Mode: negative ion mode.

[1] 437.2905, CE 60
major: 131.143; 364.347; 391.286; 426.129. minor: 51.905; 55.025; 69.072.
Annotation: Composition C25H41O6-; not identified further. Estimated probability 0.96. RT 312 s.
Fragment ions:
  391.286: C24H39O4-

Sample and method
Organism: Rattus norvegicus
Acquired on: Thermo Q Exactive Orbitrap
Material: feces
Health: CCl4-induced liver fibrosis
Time: 2 weeks
Treatment: normal saline (CCl4 model control)
Run details: chromatography: Reversed phase; ACQUITY UPLC HSS T3 (100 x 2.1mm, 1.8um); concentration: 0.90%
Project: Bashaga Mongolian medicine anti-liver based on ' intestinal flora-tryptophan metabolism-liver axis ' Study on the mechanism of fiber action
